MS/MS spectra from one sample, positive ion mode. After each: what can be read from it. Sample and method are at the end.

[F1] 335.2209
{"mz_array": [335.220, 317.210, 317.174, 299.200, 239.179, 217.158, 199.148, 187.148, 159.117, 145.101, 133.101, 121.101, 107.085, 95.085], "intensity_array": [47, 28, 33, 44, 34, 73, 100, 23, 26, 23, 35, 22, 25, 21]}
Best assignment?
The ion is C20H31O4+. Estimated probability 1.00. tR 8.2 min.
Annotated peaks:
  95.085 C7H11+
  107.085 C8H11+
  159.117 C12H15+
  187.148 C14H19+
  199.148 C15H19+
  217.158 C15H21O+
  239.179 C18H23+
  299.200 C20H27O2+
  317.210 C20H29O3+
  335.220 precursor

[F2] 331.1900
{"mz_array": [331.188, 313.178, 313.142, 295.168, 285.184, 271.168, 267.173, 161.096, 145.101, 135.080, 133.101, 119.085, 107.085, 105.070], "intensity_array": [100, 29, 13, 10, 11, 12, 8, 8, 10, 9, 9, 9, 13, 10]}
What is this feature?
The ion is C20H27O4+. Estimated probability 1.00. tR 8.2 min.
Annotated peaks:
  105.070 C8H9+
  107.085 C8H11+
  119.085 C9H11+
  135.080 C9H11O+
  161.096 C11H13O+
  267.173 C19H23O+
  271.168 C18H23O2+
  285.184 C19H25O2+
  295.168 C20H23O2+
  313.178 C20H25O3+
  331.188 precursor

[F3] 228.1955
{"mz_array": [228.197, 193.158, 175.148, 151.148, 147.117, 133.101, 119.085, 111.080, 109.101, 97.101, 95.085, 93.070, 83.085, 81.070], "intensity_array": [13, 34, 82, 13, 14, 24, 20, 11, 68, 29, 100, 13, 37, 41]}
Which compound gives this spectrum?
The ion is C13H26NO2+. Likely class: Fatty Acyls. Estimated probability 1.00. tR 8.2 min.
Annotated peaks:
  81.070 C6H9+
  83.085 C6H11+
  93.070 C7H9+
  95.085 C7H11+
  97.101 C7H13+
  109.101 C8H13+
  111.080 C7H11O+
  119.085 C9H11+
  147.117 C11H15+
  151.148 C11H19+
  175.148 C13H19+
  193.158 C13H21O+
  228.197 precursor

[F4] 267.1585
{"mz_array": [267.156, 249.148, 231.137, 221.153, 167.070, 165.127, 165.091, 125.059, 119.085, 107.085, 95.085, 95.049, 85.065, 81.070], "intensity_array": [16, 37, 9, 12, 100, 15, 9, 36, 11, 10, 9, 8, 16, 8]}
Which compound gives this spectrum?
The ion is C15H23O4+. Estimated probability 1.00. tR 8.2 min.
Annotated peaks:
  81.070 C6H9+
  85.065 C5H9O+
  95.049 C6H7O+
  95.085 C7H11+
  107.085 C8H11+
  119.085 C9H11+
  125.059 C7H9O2+
  165.091 C10H13O2+
  165.127 C11H17O+
  167.070 C9H11O3+
  221.153 C14H21O2+
  231.137 C15H19O2+
  249.148 C15H21O3+
  267.156 precursor

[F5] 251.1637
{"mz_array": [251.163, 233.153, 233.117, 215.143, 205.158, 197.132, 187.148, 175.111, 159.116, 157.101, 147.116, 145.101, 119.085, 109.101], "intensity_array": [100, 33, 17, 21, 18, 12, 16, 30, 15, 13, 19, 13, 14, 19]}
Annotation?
The ion is C15H23O3+. Estimated probability 1.00. tR 8.2 min.
Annotated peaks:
  109.101 C8H13+
  119.085 C9H11+
  147.116 C11H15+
  157.101 C12H13+
  159.116 C12H15+
  175.111 C12H15O+
  187.148 C14H19+
  197.132 C15H17+
  205.158 C14H21O+
  215.143 C15H19O+
  233.153 C15H21O2+
  251.163 precursor

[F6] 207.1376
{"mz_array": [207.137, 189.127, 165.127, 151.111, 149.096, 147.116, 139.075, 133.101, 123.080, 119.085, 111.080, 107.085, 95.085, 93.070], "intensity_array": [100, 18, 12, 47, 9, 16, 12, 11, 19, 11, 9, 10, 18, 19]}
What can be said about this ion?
The ion is C13H19O2+. Estimated probability 1.00. tR 8.2 min.
Annotated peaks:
  93.070 C7H9+
  95.085 C7H11+
  107.085 C8H11+
  111.080 C7H11O+
  119.085 C9H11+
  123.080 C8H11O+
  139.075 C8H11O2+
  147.116 C11H15+
  149.096 C10H13O+
  151.111 C10H15O+
  165.127 C11H17O+
  189.127 C13H17O+
  207.137 precursor

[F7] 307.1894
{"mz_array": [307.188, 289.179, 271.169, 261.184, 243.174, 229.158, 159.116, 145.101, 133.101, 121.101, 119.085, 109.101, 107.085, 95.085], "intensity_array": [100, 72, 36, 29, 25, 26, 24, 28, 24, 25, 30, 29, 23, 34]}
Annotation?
The ion is C18H27O4+. Estimated probability 1.00. tR 8.2 min.
Annotated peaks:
  95.085 C7H11+
  107.085 C8H11+
  109.101 C8H13+
  119.085 C9H11+
  159.116 C12H15+
  229.158 C16H21O+
  243.174 C17H23O+
  261.184 C17H25O2+
  271.169 C18H23O2+
  289.179 C18H25O3+
  307.188 precursor

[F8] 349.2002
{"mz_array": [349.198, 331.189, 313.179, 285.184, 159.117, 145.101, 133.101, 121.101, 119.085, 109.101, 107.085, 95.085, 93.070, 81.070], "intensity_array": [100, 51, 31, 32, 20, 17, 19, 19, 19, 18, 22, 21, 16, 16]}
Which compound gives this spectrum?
C20H29O5+; most likely C20H28O5 as [M+H]+. No structure assigned. Estimated probability 0.87. tR 8.2 min.
Annotated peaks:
  81.070 C6H9+
  93.070 C7H9+
  95.085 C7H11+
  107.085 C8H11+
  109.101 C8H13+
  119.085 C9H11+
  159.117 C12H15+
  285.184 C19H25O2+
  313.179 C20H25O3+
  331.189 C20H27O4+
  349.198 precursor
